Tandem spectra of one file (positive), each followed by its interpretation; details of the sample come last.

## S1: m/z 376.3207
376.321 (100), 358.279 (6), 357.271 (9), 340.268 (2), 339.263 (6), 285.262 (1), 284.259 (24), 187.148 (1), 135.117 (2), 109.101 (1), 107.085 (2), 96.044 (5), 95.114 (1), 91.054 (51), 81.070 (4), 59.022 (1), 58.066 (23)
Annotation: Likely formula C24H42NO2 ([M]+, ion C24H42NO2+). Class: Benzene and substituted derivatives. Retention 5.8 min.
Ranked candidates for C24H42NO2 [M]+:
  C[N+](C)(CCCCCCCCCCCCCCC(=O)O)Cc1ccccc1 (in silico) (0.18)
  none of these (0.82)
Peaks:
  58.066: C3H8N+
  81.070: C6H9+
  91.054: C7H7+
  96.044: C5H6NO+
  284.259: C17H34NO2+ loss of C7H8
  376.321: C24H42NO2+ (precursor)

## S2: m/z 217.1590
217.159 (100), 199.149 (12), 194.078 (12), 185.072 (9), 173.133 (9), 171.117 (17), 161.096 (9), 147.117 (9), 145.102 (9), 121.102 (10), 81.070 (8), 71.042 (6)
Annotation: Ion formula C15H21O+; adduct and structure open. Retention 4.7 min.
Peaks:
  81.070: C6H9+ loss of C9H12O
  121.102: C9H13+ loss of C6H8O
  145.102: C11H13+ loss of C4H8O
  147.117: C11H15+ loss of C4H6O
  161.096: C11H13O+ loss of C4H8
  171.117: C13H15+ loss of C2H6O
  173.133: C13H17+ loss of C2H4O
  199.149: C15H19+ loss of H2O
  217.159: C15H21O+ (precursor)

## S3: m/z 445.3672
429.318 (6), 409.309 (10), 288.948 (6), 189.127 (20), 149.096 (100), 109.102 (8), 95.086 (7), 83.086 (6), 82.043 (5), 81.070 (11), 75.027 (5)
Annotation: Ion formula C29H49O3+; adduct and structure open. Class: Prenol lipids. Retention 5.6 min.
Ranked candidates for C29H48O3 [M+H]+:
  Cc1cc(C)c2c(c1C)OC(C)(CCCC(C)CCCC(C)CCCC(C)C(=O)O)CC2 (in silico) (0.12)
  none of these (0.88)
Peaks:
  81.070: C6H9+
  83.086: C6H11+
  95.086: C7H11+
  109.102: C8H13+
  149.096: C10H13O+

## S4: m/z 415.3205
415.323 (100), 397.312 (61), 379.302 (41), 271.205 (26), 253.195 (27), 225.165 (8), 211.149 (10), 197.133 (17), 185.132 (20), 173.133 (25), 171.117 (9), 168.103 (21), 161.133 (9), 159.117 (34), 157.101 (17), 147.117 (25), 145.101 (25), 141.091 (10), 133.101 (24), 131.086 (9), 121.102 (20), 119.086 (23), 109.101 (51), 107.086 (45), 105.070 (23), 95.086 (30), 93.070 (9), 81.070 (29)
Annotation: Level 3: related to the [M+H]+ ion of Hecogenin, CC1CCC2(OC1)OC1CC3C4CCC5CC(O)CCC5(C)C4CC(=O)C3(C)C1C2C, with -O (-15.9949 Da). Likely C27H42O3, observed as [M+H]+. Treat the relationship as a lead only. Retention 3.6 min.
Peaks:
  81.070: C6H9+
  93.070: C7H9+
  95.086: C7H11+
  105.070: C8H9+
  107.086: C8H11+
  109.101: C8H13+
  119.086: C9H11+
  121.102: C9H13+
  131.086: C10H11+
  133.101: C10H13+
  145.101: C11H13+
  147.117: C11H15+
  157.101: C12H13+
  159.117: C12H15+
  161.133: C12H17+
  171.117: C13H15+
  173.133: C13H17+
  185.132: C14H17+
  197.133: C15H17+
  211.149: C16H19+
  253.195: C19H25+ loss of C8H18O3
  271.205: C19H27O+ loss of C8H16O2
  379.302: C27H39O+ loss of 2 H2O
  397.312: C27H41O2+ loss of H2O
  415.323: C27H43O3+ (precursor)

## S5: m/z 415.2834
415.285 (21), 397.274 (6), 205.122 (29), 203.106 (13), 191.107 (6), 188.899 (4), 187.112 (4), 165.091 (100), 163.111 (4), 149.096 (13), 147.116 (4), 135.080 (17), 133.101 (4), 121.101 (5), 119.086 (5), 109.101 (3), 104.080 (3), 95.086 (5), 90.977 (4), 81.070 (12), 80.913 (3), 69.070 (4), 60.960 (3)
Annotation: Ion formula C26H39O4+; adduct and structure open. Class: Prenol lipids. Retention 6.7 min.
Peaks:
  69.070: C5H9+
  81.070: C6H9+
  95.086: C7H11+
  119.086: C9H11+
  121.101: C9H13+
  133.101: C10H13+
  135.080: C9H11O+
  147.116: C11H15+
  149.096: C10H13O+
  165.091: C10H13O2+
  191.107: C12H15O2+
  203.106: C13H15O2+
  205.122: C13H17O2+
  397.274: C26H37O3+ loss of H2O
  415.285: C26H39O4+ (precursor)

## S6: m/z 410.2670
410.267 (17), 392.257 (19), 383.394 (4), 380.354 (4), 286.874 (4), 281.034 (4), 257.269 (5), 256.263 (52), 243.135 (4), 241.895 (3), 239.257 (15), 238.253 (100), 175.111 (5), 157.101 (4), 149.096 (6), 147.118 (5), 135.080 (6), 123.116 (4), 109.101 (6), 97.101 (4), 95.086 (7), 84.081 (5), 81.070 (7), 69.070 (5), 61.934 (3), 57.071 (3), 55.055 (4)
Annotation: Lipid LPE O-14:1 (C19H40NO6P, [M+H]+); chains and positions are not fixed. Retention 5.7 min.
Peaks:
  69.070: C5H9+
  81.070: C6H9+
  84.081: C5H10N+
  95.086: C7H11+
  97.101: C7H13+
  109.101: C8H13+
  135.080: C9H11O+
  147.118: C11H15+
  149.096: C10H13O+
  157.101: C12H13+
  238.253: C16H32N+ loss of C3H9O6P
  256.263: C16H34NO+ loss of C3H7O5P
  392.257: C19H39NO5P+ loss of H2O
  410.267: C19H41NO6P+ (precursor)

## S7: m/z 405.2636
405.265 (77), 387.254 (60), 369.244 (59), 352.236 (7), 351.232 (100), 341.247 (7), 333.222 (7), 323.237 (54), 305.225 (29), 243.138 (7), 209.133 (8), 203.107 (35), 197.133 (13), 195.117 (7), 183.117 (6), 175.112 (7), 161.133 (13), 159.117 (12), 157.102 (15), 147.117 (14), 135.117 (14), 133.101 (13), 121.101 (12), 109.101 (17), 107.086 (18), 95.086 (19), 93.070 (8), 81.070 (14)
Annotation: Tentative: 3a-7,12-diketo-cholanic-acid (C24H36O5, [M+H]+), CC(CCC(=O)O)C1CCC2C3C(=O)CC4CC(O)CCC4(C)C3CC(=O)C12C, or a close isomer. Compound class: Steroids and steroid derivatives. Retention 4.4 min.
Peaks:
  93.070: C7H9+
  95.086: C7H11+
  107.086: C8H11+
  109.101: C8H13+
  121.101: C9H13+
  133.101: C10H13+
  147.117: C11H15+
  157.102: C12H13+
  159.117: C12H15+
  161.133: C12H17+
  183.117: C14H15+
  195.117: C15H15+
  197.133: C15H17+
  209.133: C16H17+ loss of C8H20O5
  243.138: C16H19O2+ loss of C8H18O3
  323.237: C23H31O+ loss of CH6O4
  333.222: C24H29O+ loss of H8O4
  341.247: C23H33O2+ loss of CH2O2 + H2O
  351.232: C24H31O2+ loss of 3 H2O
  369.244: C24H33O3+ loss of 2 H2O
  387.254: C24H35O4+ loss of H2O
  405.265: C24H37O5+ (precursor)

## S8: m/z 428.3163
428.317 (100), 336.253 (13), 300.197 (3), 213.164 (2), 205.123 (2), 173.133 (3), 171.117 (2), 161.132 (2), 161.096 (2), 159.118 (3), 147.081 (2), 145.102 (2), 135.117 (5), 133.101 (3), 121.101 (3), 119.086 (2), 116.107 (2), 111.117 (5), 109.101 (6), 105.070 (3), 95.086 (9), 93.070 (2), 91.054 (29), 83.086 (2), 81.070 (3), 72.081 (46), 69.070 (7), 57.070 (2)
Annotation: Ion formula C27H42NO3+; adduct and structure open. Retention 4.8 min.
Peaks:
  57.070: C4H9+
  69.070: C5H9+
  72.081: C4H10N+
  81.070: C6H9+
  83.086: C6H11+
  91.054: C7H7+
  95.086: C7H11+
  105.070: C8H9+
  109.101: C8H13+
  111.117: C8H15+
  121.101: C9H13+
  133.101: C10H13+
  135.117: C10H15+
  145.102: C11H13+
  159.118: C12H15+
  161.096: C11H13O+
  161.132: C12H17+
  171.117: C13H15+
  173.133: C13H17+
  205.123: C13H17O2+
  213.164: C16H21+
  300.197: C19H26NO2+ loss of C8H16O
  336.253: C20H34NO3+ loss of C7H8
  428.317: C27H42NO3+ (precursor)

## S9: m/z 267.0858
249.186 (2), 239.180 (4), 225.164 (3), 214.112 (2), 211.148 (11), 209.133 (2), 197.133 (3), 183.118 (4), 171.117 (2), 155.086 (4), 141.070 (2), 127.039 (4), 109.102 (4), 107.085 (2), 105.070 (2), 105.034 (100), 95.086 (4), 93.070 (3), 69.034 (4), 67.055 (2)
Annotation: Ion formula C13H15O6+; adduct and structure open. Retention 4.3 min.
Peaks:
  105.034: C7H5O+ loss of C6H10O5
  127.039: C6H7O3+ loss of C7H8O3

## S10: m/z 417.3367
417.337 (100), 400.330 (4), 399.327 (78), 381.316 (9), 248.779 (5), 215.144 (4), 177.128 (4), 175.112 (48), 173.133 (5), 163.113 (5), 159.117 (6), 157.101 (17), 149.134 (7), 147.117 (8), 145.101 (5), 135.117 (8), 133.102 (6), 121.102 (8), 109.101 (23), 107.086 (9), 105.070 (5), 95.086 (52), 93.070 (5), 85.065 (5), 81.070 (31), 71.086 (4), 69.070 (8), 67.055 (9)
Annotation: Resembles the [M+H-H2O]+ spectrum of cholestan-6-oxo-3,5-diol (LMST01010126) (CC(C)CCCC(C)C1CCC2C3CC(=O)C4(O)CC(O)CCC4(C)C3CCC12C, m/z 401.3414); the precursor differs by +O. Ion formula C27H45O3+. The link is tentative. Retention 6.2 min.
Peaks:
  67.055: C5H7+
  69.070: C5H9+
  71.086: C5H11+
  81.070: C6H9+
  85.065: C5H9O+
  93.070: C7H9+
  95.086: C7H11+
  105.070: C8H9+
  107.086: C8H11+
  109.101: C8H13+
  121.102: C9H13+
  133.102: C10H13+
  135.117: C10H15+
  145.101: C11H13+
  147.117: C11H15+
  157.101: C12H13+
  159.117: C12H15+
  163.113: C11H15O+
  173.133: C13H17+
  175.112: C12H15O+
  177.128: C12H17O+
  215.144: C15H19O+
  381.316: C27H41O+ loss of 2 H2O
  399.327: C27H43O2+ loss of H2O
  417.337: C27H45O3+ (precursor)

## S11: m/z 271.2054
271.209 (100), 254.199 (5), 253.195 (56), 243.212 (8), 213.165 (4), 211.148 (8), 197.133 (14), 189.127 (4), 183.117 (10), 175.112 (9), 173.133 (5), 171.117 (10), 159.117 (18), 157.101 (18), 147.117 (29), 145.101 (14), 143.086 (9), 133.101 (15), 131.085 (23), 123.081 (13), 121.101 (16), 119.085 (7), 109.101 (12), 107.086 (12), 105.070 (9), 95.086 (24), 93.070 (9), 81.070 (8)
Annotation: Level 2: Dehydroepiandrosterone | C19H28O2 | [M+H-H2O]+ | CC12CCC3C(CC=C4CC(O)CCC43C)C1CCC2=O. Class: Lipids and lipid-like molecules / Steroids and steroid derivatives. Retention 4.7 min.
Peaks:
  81.070: C6H9+ loss of C13H18O
  93.070: C7H9+ loss of C12H18O
  95.086: C7H11+ loss of C12H16O
  105.070: C8H9+ loss of C11H18O
  107.086: C8H11+ loss of C11H16O
  109.101: C8H13+ loss of C11H14O
  119.085: C9H11+ loss of C10H16O
  121.101: C9H13+ loss of C10H14O
  123.081: C8H11O+ loss of C11H16
  131.085: C10H11+ loss of C9H16O
  133.101: C10H13+ loss of C9H14O
  143.086: C11H11+ loss of C8H16O
  145.101: C11H13+ loss of C8H14O
  147.117: C11H15+ loss of C8H12O
  157.101: C12H13+ loss of C7H14O
  159.117: C12H15+ loss of C7H12O
  171.117: C13H15+ loss of C6H12O
  173.133: C13H17+ loss of C6H10O
  175.112: C12H15O+ loss of C7H12
  183.117: C14H15+ loss of C5H12O
  189.127: C13H17O+ loss of C6H10
  197.133: C15H17+ loss of C4H10O
  211.148: C16H19+ loss of C3H8O
  213.165: C16H21+ loss of C3H6O
  253.195: C19H25+ loss of H2O
  271.209: C19H27O+ (precursor)

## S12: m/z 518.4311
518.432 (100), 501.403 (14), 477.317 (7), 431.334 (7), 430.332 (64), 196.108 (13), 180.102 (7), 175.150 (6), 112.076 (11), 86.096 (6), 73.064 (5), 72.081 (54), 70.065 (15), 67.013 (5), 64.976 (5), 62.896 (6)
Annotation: Likely formula C31H55N3O3 ([M+H]+, ion C31H56N3O3+). Class: Steroids and steroid derivatives. Retention 3.7 min.
Peaks:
  70.065: C4H8N+
  72.081: C4H10N+
  73.064: C4H9O+
  86.096: C5H12N+
  112.076: C6H10NO+
  180.102: C10H14NO2+
  196.108: C9H14N3O2+
  430.332: C27H44NO3+ loss of C4H12N2
  518.432: C31H56N3O3+ (precursor)

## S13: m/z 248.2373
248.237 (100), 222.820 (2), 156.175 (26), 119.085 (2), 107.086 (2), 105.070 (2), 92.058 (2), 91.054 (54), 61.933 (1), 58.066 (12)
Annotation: Ion formula C17H30N+; adduct and structure open. Class: Benzene and substituted derivatives. Retention 4.7 min.
Peaks:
  58.066: C3H8N+ loss of C14H22
  91.054: C7H7+ loss of C10H23N
  107.086: C8H11+ loss of C9H19N
  156.175: C10H22N+ loss of C7H8
  248.237: C17H30N+ (precursor)

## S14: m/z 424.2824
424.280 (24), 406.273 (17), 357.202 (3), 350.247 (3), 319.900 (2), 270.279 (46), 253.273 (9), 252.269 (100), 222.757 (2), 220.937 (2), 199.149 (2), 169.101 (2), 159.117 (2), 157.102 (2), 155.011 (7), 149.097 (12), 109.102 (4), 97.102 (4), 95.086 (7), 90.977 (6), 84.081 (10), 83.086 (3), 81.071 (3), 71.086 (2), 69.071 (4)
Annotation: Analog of LPE O-16:1; mass difference -14.0157, -CH2. Likely C20H42NO6P, observed as [M+H]+. Likely change: one CH2 fewer (demethylated form or lower homolog). Treat the relationship as a lead only. Retention 6.0 min.
Peaks:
  69.071: C5H9+
  71.086: C5H11+
  81.071: C6H9+
  83.086: C6H11+
  84.081: C5H10N+
  95.086: C7H11+
  97.102: C7H13+
  155.011: C3H8O5P+
  252.269: C17H34N+ loss of C3H9O6P
  270.279: C17H36NO+ loss of C3H7O5P
  350.247: C17H37NO4P+ loss of C3H6O2
  406.273: C20H41NO5P+ loss of H2O
  424.280: C20H43NO6P+ (precursor)

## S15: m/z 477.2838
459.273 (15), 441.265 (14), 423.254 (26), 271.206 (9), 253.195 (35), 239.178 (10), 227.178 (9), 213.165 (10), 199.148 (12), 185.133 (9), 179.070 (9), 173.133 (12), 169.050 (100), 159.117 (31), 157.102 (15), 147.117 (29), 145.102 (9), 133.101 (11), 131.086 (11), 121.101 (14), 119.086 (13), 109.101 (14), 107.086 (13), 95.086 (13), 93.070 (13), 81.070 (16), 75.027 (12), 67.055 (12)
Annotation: Best ion formula, uncertain: C27H41O7+. Retention 4.4 min.
Peaks:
  67.055: C5H7+
  81.070: C6H9+
  93.070: C7H9+
  95.086: C7H11+
  107.086: C8H11+
  109.101: C8H13+
  119.086: C9H11+
  121.101: C9H13+
  131.086: C10H11+
  133.101: C10H13+
  145.102: C11H13+
  147.117: C11H15+
  157.102: C12H13+
  159.117: C12H15+
  169.050: C8H9O4+
  173.133: C13H17+
  179.070: C10H11O3+
  185.133: C14H17+
  199.148: C15H19+
  213.165: C16H21+
  253.195: C19H25+
  271.206: C19H27O+
  423.254: C27H35O4+ loss of 3 H2O
  441.265: C27H37O5+ loss of 2 H2O
  459.273: C27H39O6+ loss of H2O

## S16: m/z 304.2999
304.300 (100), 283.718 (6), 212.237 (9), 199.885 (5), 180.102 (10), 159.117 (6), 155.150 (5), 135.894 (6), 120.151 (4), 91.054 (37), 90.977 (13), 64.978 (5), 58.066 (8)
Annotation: Ion formula C21H38N+; adduct and structure open. Class: Benzene and substituted derivatives. Retention 6.7 min.
Peaks:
  58.066: C3H8N+
  91.054: C7H7+
  159.117: C12H15+ loss of C9H23N
  212.237: C14H30N+ loss of C7H8
  304.300: C21H38N+ (precursor)

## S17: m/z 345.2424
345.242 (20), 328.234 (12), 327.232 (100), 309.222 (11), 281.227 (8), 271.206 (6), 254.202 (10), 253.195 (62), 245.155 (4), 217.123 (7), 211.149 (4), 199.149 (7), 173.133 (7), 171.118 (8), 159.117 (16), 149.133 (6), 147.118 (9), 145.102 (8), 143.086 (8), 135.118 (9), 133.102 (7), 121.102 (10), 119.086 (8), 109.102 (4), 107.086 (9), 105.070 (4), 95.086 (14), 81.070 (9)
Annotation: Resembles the [M+H-2H2O]+ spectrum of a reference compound (CC(CCCC(=O)O)C1CCC2C3C(O)CC4CC(O)CCC4(C)C3CC(O)C12C, m/z 387.2894); the precursor differs by -C3H6. That gives C22H33O3+. The link is tentative. Retention 4.5 min.
Peaks:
  95.086: C7H11+
  105.070: C8H9+
  107.086: C8H11+
  109.102: C8H13+
  119.086: C9H11+
  121.102: C9H13+
  133.102: C10H13+
  135.118: C10H15+
  143.086: C11H11+
  145.102: C11H13+
  147.118: C11H15+ loss of C11H18O3
  159.117: C12H15+ loss of C10H18O3
  171.118: C13H15+ loss of C9H18O3
  173.133: C13H17+ loss of C9H16O3
  199.149: C15H19+ loss of C7H14O3
  211.149: C16H19+ loss of C6H14O3
  217.123: C14H17O2+ loss of C8H16O
  245.155: C16H21O2+ loss of C6H12O
  253.195: C19H25+ loss of C3H8O3
  309.222: C22H29O+ loss of 2 H2O
  327.232: C22H31O2+ loss of H2O
  345.242: C22H33O3+ (precursor)

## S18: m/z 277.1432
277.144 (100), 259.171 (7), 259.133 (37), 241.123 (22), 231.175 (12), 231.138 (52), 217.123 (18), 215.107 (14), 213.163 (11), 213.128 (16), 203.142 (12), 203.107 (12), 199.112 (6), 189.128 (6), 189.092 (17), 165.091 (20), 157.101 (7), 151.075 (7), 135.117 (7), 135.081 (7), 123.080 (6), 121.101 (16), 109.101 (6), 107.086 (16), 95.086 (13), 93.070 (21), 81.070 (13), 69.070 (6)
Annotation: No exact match. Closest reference: a known compound, CC(C(=O)O)=C1CCC2(C)CCC(=O)C(C)C2C1=O ([M+H]+ 265.1434), shifted by +12.0000 (+C). That gives C16H20O4 ([M+H]+). The formula is firmer than the structure. Retention 4.0 min.
Peaks:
  69.070: C5H9+
  81.070: C6H9+ loss of C10H12O4
  93.070: C7H9+ loss of C9H12O4
  95.086: C7H11+ loss of C9H10O4
  107.086: C8H11+ loss of C8H10O4
  121.101: C9H13+ loss of C7H8O4
  123.080: C8H11O+ loss of C8H10O3
  135.081: C9H11O+ loss of C7H10O3
  135.117: C10H15+ loss of C6H6O4
  151.075: C9H11O2+ loss of C7H10O2
  157.101: C12H13+ loss of C4H8O4
  189.092: C12H13O2+ loss of C4H8O2
  189.128: C13H17O+ loss of C3H4O3
  203.107: C13H15O2+ loss of C3H6O2
  203.142: C14H19O+ loss of C2H2O3
  213.128: C15H17O+ loss of CH2O2 + H2O
  217.123: C14H17O2+ loss of C2H4O2
  231.138: C15H19O2+ loss of CH2O2
  241.123: C16H17O2+ loss of 2 H2O
  259.133: C16H19O3+ loss of H2O
  277.144: C16H21O4+ (precursor)

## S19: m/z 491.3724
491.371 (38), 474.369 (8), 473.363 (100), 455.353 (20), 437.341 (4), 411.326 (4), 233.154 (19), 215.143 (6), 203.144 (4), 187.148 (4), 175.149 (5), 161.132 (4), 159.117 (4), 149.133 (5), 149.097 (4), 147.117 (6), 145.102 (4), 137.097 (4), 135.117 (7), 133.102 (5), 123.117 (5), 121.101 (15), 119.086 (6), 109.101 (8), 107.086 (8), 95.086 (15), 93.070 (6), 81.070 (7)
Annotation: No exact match. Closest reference: a known compound, C=C(C)C1CCC2(C)C(CCC3C4(C)CCC(C)(C)C(O)C4CCC32C)C1(C)CCC(=O)O ([M+H]+ 459.3833), shifted by +31.9898 (+O2). Likely C30H50O5, observed as [M+H]+. Treat the relationship as a lead only. Retention 5.3 min.
Peaks:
  81.070: C6H9+
  93.070: C7H9+
  95.086: C7H11+
  107.086: C8H11+
  109.101: C8H13+
  119.086: C9H11+
  121.101: C9H13+
  123.117: C9H15+
  133.102: C10H13+
  135.117: C10H15+
  145.102: C11H13+
  147.117: C11H15+
  149.097: C10H13O+
  233.154: C15H21O2+
  455.353: C30H47O3+ loss of 2 H2O
  473.363: C30H49O4+ loss of H2O
  491.371: C30H51O5+ (precursor)

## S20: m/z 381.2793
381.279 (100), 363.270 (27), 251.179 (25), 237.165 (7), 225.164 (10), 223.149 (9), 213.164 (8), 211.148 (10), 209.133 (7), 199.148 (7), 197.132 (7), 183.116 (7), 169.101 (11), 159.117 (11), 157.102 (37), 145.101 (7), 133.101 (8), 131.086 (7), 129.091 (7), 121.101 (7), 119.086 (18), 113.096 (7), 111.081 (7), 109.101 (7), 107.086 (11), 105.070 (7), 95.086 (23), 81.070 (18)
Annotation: Ion formula C26H37O2+; adduct and structure open. Retention 3.6 min.
Peaks:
  81.070: C6H9+
  95.086: C7H11+
  105.070: C8H9+
  107.086: C8H11+
  109.101: C8H13+
  111.081: C7H11O+
  113.096: C7H13O+
  119.086: C9H11+
  121.101: C9H13+
  129.091: C7H13O2+
  131.086: C10H11+
  133.101: C10H13+
  145.101: C11H13+
  157.102: C12H13+
  159.117: C12H15+
  169.101: C13H13+
  183.116: C14H15+ loss of C12H22O2
  197.132: C15H17+ loss of C11H20O2
  199.148: C15H19+ loss of C11H18O2
  209.133: C16H17+ loss of C10H20O2
  211.148: C16H19+ loss of C10H18O2
  213.164: C16H21+ loss of C10H16O2
  223.149: C17H19+ loss of C9H18O2
  225.164: C17H21+ loss of C9H16O2
  237.165: C18H21+ loss of C8H16O2
  363.270: C26H35O+ loss of H2O
  381.279: C26H37O2+ (precursor)

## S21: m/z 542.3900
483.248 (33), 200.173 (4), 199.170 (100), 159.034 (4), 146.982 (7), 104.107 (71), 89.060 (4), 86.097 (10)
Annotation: Ion formula C26H56NO10+; adduct and structure open. Class: Fatty Acyls. Retention 6.0 min.
Peaks:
  199.170: C12H23O2+

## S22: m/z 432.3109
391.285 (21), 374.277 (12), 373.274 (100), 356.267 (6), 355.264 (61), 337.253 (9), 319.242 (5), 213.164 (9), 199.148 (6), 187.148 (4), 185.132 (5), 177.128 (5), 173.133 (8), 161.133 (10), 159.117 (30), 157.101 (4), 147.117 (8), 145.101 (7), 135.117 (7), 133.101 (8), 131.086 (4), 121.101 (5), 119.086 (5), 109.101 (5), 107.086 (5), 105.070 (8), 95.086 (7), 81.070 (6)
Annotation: Ion formula C26H42NO4+; adduct and structure open. Another ion of the same compound would help confirm this. Retention 5.2 min.
Peaks:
  81.070: C6H9+
  95.086: C7H11+
  105.070: C8H9+
  107.086: C8H11+
  109.101: C8H13+
  119.086: C9H11+
  121.101: C9H13+
  131.086: C10H11+
  133.101: C10H13+
  135.117: C10H15+
  145.101: C11H13+
  147.117: C11H15+
  159.117: C12H15+
  161.133: C12H17+
  173.133: C13H17+
  177.128: C12H17O+
  185.132: C14H17+
  199.148: C15H19+
  213.164: C16H21+
  319.242: C24H31+ loss of C2H11NO4
  337.253: C24H33O+ loss of C2H9NO3
  355.264: C24H35O2+ loss of C2H7NO2
  373.274: C24H37O3+ loss of C2H5NO
  391.285: C24H39O4+ loss of C2H3N

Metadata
Sample origin: Rattus norvegicus
MS platform: Q Exactive
Preparation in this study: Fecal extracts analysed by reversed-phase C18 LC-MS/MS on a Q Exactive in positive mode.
Sample: setting: normal light-dark cycle; treatment: prebiotic diet; material: feces
Project: ONR Primary - Rat - fecal
Accession: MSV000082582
